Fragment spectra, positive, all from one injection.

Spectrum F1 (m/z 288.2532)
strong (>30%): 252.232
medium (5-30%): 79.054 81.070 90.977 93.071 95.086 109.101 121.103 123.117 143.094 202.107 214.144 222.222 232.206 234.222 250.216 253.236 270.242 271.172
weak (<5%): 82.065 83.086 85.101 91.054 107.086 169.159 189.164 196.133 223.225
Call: C16H34NO3+; most likely C16H33NO3 as [M+H]+. No structure assigned. (p = 0.97). Observed at 4.5 min.
Fragment ions: 270.242 C16H32NO2+ (loss of H2O); 252.232 C16H30NO+ (loss of 2 H2O); 234.222 C16H28N+ (loss of 3 H2O); 222.222 C15H28N+ (loss of CH6O3); 189.164 C14H21+ (loss of C2H13NO3); 109.101 C8H13+; 107.086 C8H11+; 95.086 C7H11+; 85.101 C6H13+; 83.086 C6H11+; 82.065 C5H8N+; 81.070 C6H9+; 79.054 C6H7+

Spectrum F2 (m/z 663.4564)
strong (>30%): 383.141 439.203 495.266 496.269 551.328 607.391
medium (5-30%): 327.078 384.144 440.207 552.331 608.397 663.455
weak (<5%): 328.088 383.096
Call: [M+H]+, C42H63O4P, CC(C)(C)c1ccc(OP(=O)(Oc2ccc(C(C)(C)C)cc2C(C)(C)C)Oc2ccc(C(C)(C)C)cc2C(C)(C)C)c(C(C)(C)C)c1, Tris(2,4-di-tert-butylphenyl)phosphate [level 2]. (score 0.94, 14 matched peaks). Observed at 4.4 min.
Fragment ions: 663.455 C42H64O4P+ (precursor); 607.391 C38H56O4P+ (loss of C4H8); 551.328 C34H48O4P+; 495.266 C30H40O4P+; 439.203 C26H32O4P+; 383.141 C22H24O4P+; 327.078 C18H16O4P+

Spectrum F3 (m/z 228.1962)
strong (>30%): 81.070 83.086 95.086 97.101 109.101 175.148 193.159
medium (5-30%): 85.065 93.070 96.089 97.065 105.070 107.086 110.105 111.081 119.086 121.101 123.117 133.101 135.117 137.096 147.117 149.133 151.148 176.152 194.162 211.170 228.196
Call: The ion is C13H26NO2+. Class: Fatty Acyls. (p = 1.00). Observed at 4.5 min.
Fragment ions: 228.196 C13H26NO2+ (precursor); 211.170 C13H23O2+ (loss of NH3); 193.159 C13H21O+ (loss of H2O + NH3); 175.148 C13H19+ (loss of 2 H2O + NH3); 151.148 C11H19+ (loss of C2H7NO2); 149.133 C11H17+ (loss of C2H9NO2); 147.117 C11H15+ (loss of C2H11NO2); 133.101 C10H13+ (loss of C3H13NO2); 119.086 C9H11+; 111.081 C7H11O+; 109.101 C8H13+; 107.086 C8H11+; 105.070 C8H9+; 97.101 C7H13+; 97.065 C6H9O+; 95.086 C7H11+; 93.070 C7H9+; 85.065 C5H9O+; 83.086 C6H11+; 81.070 C6H9+

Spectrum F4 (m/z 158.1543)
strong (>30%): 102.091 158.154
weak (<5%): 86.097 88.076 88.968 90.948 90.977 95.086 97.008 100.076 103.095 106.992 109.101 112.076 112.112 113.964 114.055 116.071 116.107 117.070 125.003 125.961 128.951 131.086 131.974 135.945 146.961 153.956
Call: C9H20NO+; most likely C9H19NO as [M+H]+. No structure assigned. (p = 0.94). Observed at 4.4 min.
Fragment ions: 158.154 C9H20NO+ (precursor); 102.091 C5H12NO+ (loss of C4H8); 95.086 C7H11+ (loss of C2H9NO)

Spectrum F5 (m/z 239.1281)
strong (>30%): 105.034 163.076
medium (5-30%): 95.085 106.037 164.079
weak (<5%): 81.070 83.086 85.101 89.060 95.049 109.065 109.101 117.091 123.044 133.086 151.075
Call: C13H19O4+; most likely C13H18O4 as [M+H]+. No structure assigned. (p = 0.95). Observed at 4.3 min.
Fragment ions: 163.076 C10H11O2+ (loss of C3H8O2); 151.075 C9H11O2+ (loss of C4H8O2); 109.101 C8H13+; 105.034 C7H5O+; 95.085 C7H11+; 89.060 C4H9O2+; 81.070 C6H9+

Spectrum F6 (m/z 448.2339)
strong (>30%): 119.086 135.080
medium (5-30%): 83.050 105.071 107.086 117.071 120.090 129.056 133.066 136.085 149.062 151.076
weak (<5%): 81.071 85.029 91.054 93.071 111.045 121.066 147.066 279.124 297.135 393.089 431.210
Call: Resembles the [M+NH4]+ spectrum of Eplerenone (COC(=O)C1C=C2CC(=O)CCC2(C)C23OC2CC2(C)C(CCC24CCC(=O)O4)C13, m/z 432.2381); the precursor differs by +O. Ion C24H34NO7+, neutral C24H30O7. Probably an extra oxygen (hydroxylated or oxidized form); the site is not known. The scaffold is a hypothesis. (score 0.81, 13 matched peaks). Observed at 4.3 min.
Fragment ions: 297.135 C15H21O6+; 151.076 C9H11O2+; 135.080 C9H11O+; 121.066 C8H9O+; 119.086 C9H11+; 111.045 C6H7O2+; 107.086 C8H11+; 105.071 C8H9+; 91.054 C7H7+; 85.029 C4H5O2+; 83.050 C5H7O+

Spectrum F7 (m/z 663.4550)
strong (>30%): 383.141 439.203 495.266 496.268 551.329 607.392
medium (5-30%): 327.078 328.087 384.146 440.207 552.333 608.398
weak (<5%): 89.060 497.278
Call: Putatively Tris(2,4-di-tert-butylphenyl)phosphate (C42H63O4P, [M+H]+): CC(C)(C)c1ccc(OP(=O)(Oc2ccc(C(C)(C)C)cc2C(C)(C)C)Oc2ccc(C(C)(C)C)cc2C(C)(C)C)c(C(C)(C)C)c1. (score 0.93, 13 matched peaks). Observed at 4.3 min.
Fragment ions: 607.392 C38H56O4P+ (loss of C4H8); 551.329 C34H48O4P+; 495.266 C30H40O4P+; 439.203 C26H32O4P+; 383.141 C22H24O4P+; 327.078 C18H16O4P+

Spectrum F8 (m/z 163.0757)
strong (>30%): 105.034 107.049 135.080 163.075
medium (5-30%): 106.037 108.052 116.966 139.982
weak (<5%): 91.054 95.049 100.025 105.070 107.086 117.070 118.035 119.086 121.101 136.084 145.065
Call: The ion is C10H11O2+. (p = 1.00). Observed at 4.3 min.
Fragment ions: 163.075 C10H11O2+ (precursor); 145.065 C10H9O+ (loss of H2O); 135.080 C9H11O+ (loss of CO); 107.049 C7H7O+ (loss of C3H4O); 105.034 C7H5O+ (loss of C3H6O)
Chance of each structure for C10H10O2 [M+H]+: Allyl benzoate, C=CCOC(=O)c1ccccc1, p=0.23; 1-phenylbutane-1,2-dione, CCC(=O)C(=O)c1ccccc1, p=0.11; other, p=0.66

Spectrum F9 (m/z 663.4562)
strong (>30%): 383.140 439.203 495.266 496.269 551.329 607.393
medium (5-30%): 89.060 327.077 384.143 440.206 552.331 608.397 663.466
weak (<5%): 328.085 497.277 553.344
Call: [M+H]+, C42H63O4P, CC(C)(C)c1ccc(OP(=O)(Oc2ccc(C(C)(C)C)cc2C(C)(C)C)Oc2ccc(C(C)(C)C)cc2C(C)(C)C)c(C(C)(C)C)c1, Tris(2,4-di-tert-butylphenyl)phosphate [level 2] No standard was run, so an isomer is possible. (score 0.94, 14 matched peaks). Observed at 4.5 min.
Fragment ions: 608.397 C38H57O4P+•; 607.393 C38H56O4P+ (loss of C4H8); 551.329 C34H48O4P+; 495.266 C30H40O4P+; 439.203 C26H32O4P+; 383.140 C22H24O4P+; 327.077 C18H16O4P+

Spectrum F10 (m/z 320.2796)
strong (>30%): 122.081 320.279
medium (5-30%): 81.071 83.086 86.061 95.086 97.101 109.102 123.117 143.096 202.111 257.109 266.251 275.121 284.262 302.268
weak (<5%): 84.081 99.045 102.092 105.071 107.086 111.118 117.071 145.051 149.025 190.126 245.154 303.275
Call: Tentative composition C17H38NO4+. (p = 0.70). Observed at 4.5 min.
Fragment ions: 320.279 C17H38NO4+ (precursor); 302.268 C17H36NO3+ (loss of H2O); 122.081 C4H12NO3+; 109.102 C8H13+; 107.086 C8H11+; 97.101 C7H13+; 95.086 C7H11+; 86.061 C4H8NO+; 84.081 C5H10N+; 83.086 C6H11+; 81.071 C6H9+

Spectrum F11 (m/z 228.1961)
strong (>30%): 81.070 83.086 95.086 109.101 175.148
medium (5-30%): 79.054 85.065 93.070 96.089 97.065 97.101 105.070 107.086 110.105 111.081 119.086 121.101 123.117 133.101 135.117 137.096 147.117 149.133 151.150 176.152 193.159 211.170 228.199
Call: The ion is C13H26NO2+. Class: Fatty Acyls. (p = 1.00). Observed at 4.4 min.
Fragment ions: 211.170 C13H23O2+ (loss of NH3); 193.159 C13H21O+ (loss of H2O + NH3); 175.148 C13H19+ (loss of 2 H2O + NH3); 149.133 C11H17+ (loss of C2H9NO2); 147.117 C11H15+ (loss of C2H11NO2); 133.101 C10H13+ (loss of C3H13NO2); 119.086 C9H11+; 111.081 C7H11O+; 109.101 C8H13+; 107.086 C8H11+; 105.070 C8H9+; 97.101 C7H13+; 97.065 C6H9O+; 95.086 C7H11+; 93.070 C7H9+; 85.065 C5H9O+; 83.086 C6H11+; 81.070 C6H9+; 79.054 C6H7+

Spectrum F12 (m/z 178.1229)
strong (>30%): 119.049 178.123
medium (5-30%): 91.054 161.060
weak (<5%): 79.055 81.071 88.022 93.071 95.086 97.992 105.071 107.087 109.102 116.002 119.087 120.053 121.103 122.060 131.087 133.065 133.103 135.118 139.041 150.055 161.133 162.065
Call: The ion is C11H16NO+. (p = 1.00). Observed at 4.3 min.
Fragment ions: 178.123 C11H16NO+ (precursor); 133.065 C9H9O+ (loss of C2H7N); 122.060 C7H8NO+ (loss of C4H8); 119.049 C8H7O+ (loss of C3H9N); 105.071 C8H9+ (loss of C3H7NO); 95.086 C7H11+ (loss of C4H5NO); 93.071 C7H9+ (loss of C4H7NO); 91.054 C7H7+ (loss of C4H9NO); 81.071 C6H9+ (loss of C5H7NO)

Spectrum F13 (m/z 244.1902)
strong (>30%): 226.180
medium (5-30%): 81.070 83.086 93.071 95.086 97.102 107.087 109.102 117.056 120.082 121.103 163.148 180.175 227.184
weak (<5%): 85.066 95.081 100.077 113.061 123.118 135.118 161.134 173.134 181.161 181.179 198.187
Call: C13H26NO3+; most likely C13H25NO3 as [M+H]+. No structure assigned. (p = 0.95). Observed at 4.3 min.
Fragment ions: 226.180 C13H24NO2+ (loss of H2O); 180.175 C12H22N+ (loss of CH2O2 + H2O); 163.148 C12H19+ (loss of CH7NO3); 95.086 C7H11+; 85.066 C5H9O+; 83.086 C6H11+; 81.070 C6H9+
Chance of each structure for C13H25NO3 [M+H]+: 13-amino-13-oxotridecanoic acid, NC(=O)CCCCCCCCCCCC(=O)O (in silico), p=0.21; other, p=0.79

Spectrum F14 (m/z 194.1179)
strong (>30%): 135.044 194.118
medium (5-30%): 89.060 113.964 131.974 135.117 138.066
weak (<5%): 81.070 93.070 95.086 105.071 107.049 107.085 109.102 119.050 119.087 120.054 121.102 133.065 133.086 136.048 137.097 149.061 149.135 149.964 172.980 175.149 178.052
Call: The ion is C11H16NO2+. (p = 0.99). Observed at 4.3 min.
Fragment ions: 194.118 C11H16NO2+ (precursor); 135.044 C8H7O2+ (loss of C3H9N); 133.065 C9H9O+ (loss of C2H7NO); 107.085 C8H11+ (loss of C3H5NO2); 107.049 C7H7O+ (loss of C4H9NO); 95.086 C7H11+ (loss of C4H5NO2); 93.070 C7H9+; 81.070 C6H9+

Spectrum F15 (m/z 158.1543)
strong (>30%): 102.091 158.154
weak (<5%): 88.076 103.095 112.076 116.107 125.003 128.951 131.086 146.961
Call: C9H20NO+; most likely C9H19NO as [M+H]+. No structure assigned. (p = 0.94). Observed at 4.5 min.
Fragment ions: 158.154 C9H20NO+ (precursor); 102.091 C5H12NO+ (loss of C4H8)

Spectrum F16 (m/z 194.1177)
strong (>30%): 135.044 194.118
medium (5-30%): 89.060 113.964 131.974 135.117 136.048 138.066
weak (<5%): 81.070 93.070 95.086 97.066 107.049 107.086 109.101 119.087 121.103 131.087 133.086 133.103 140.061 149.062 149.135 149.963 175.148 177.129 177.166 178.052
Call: The ion is C11H16NO2+. (p = 0.99). Observed at 4.5 min.
Fragment ions: 194.118 C11H16NO2+ (precursor); 135.044 C8H7O2+ (loss of C3H9N); 109.101 C8H13+ (loss of C3H3NO2); 107.086 C8H11+ (loss of C3H5NO2); 107.049 C7H7O+ (loss of C4H9NO); 95.086 C7H11+ (loss of C4H5NO2); 93.070 C7H9+; 81.070 C6H9+

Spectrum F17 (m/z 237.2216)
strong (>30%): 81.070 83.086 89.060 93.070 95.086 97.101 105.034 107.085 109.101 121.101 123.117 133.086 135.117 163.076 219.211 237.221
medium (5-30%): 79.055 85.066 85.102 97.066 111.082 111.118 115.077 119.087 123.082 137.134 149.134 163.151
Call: The ion is C16H29O+. (p = 1.00). Observed at 4.5 min.
Fragment ions: 237.221 C16H29O+ (precursor); 219.211 C16H27+ (loss of H2O); 111.118 C8H15+; 109.101 C8H13+; 107.085 C8H11+; 97.101 C7H13+; 97.066 C6H9O+; 95.086 C7H11+; 93.070 C7H9+; 85.102 C6H13+; 85.066 C5H9O+; 83.086 C6H11+; 81.070 C6H9+; 79.055 C6H7+

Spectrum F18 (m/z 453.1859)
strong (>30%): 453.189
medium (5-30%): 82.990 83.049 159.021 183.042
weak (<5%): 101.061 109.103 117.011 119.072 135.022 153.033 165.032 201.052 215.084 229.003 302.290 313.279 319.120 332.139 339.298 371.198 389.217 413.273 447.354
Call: No annotation. Observed at 4.4 min.

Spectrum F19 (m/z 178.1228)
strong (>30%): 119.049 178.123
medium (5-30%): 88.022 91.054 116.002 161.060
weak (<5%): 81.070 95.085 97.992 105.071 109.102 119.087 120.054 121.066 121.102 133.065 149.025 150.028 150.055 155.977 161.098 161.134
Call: The ion is C11H16NO+. May be an in-source fragment. (p = 1.00). Observed at 4.5 min.
Fragment ions: 178.123 C11H16NO+ (precursor); 133.065 C9H9O+ (loss of C2H7N); 119.049 C8H7O+ (loss of C3H9N); 95.085 C7H11+ (loss of C4H5NO); 91.054 C7H7+ (loss of C4H9NO); 81.070 C6H9+ (loss of C5H7NO)

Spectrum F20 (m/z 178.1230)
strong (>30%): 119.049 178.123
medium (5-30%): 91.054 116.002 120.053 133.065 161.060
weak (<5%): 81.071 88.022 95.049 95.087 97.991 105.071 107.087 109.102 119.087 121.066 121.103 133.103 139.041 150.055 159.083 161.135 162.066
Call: The ion is C11H16NO+. (p = 1.00). Observed at 4.4 min.
Fragment ions: 178.123 C11H16NO+ (precursor); 133.065 C9H9O+ (loss of C2H7N); 119.049 C8H7O+ (loss of C3H9N); 95.087 C7H11+ (loss of C4H5NO); 95.049 C6H7O+ (loss of C5H9N); 91.054 C7H7+ (loss of C4H9NO); 81.071 C6H9+ (loss of C5H7NO)

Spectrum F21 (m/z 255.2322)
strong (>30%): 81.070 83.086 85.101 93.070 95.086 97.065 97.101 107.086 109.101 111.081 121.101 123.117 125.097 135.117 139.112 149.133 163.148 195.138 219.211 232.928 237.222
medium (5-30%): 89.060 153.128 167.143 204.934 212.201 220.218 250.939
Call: The ion is C16H31O2+. (p = 1.00). Observed at 4.5 min.
Fragment ions: 237.222 C16H29O+ (loss of H2O); 219.211 C16H27+ (loss of 2 H2O); 167.143 C11H19O+ (loss of C5H12O); 153.128 C10H17O+; 139.112 C9H15O+; 125.097 C8H13O+; 111.081 C7H11O+; 109.101 C8H13+; 107.086 C8H11+; 97.101 C7H13+; 97.065 C6H9O+; 95.086 C7H11+; 93.070 C7H9+; 85.101 C6H13+; 83.086 C6H11+; 81.070 C6H9+

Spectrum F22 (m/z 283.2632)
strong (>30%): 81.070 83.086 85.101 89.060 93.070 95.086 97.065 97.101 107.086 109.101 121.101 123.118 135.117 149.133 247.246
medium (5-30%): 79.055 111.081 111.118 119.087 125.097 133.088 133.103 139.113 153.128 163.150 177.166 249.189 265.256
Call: The ion is C18H35O2+. (p = 1.00). Observed at 4.4 min.
Fragment ions: 153.128 C10H17O+; 149.133 C11H17+; 111.081 C7H11O+; 109.101 C8H13+; 107.086 C8H11+; 97.101 C7H13+; 97.065 C6H9O+; 95.086 C7H11+; 93.070 C7H9+; 85.101 C6H13+; 83.086 C6H11+; 81.070 C6H9+; 79.055 C6H7+

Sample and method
Organisms in the study include: Homo sapiens, Propionibacterium acnes
Acquired on: Q Exactive
Preparation in this study: Hair follicle extracts analysed by LC-MS/MS on a Q Exactive (untargeted); targeted detection on a triple quadrupole.
Title: hair follicles propimycin detection
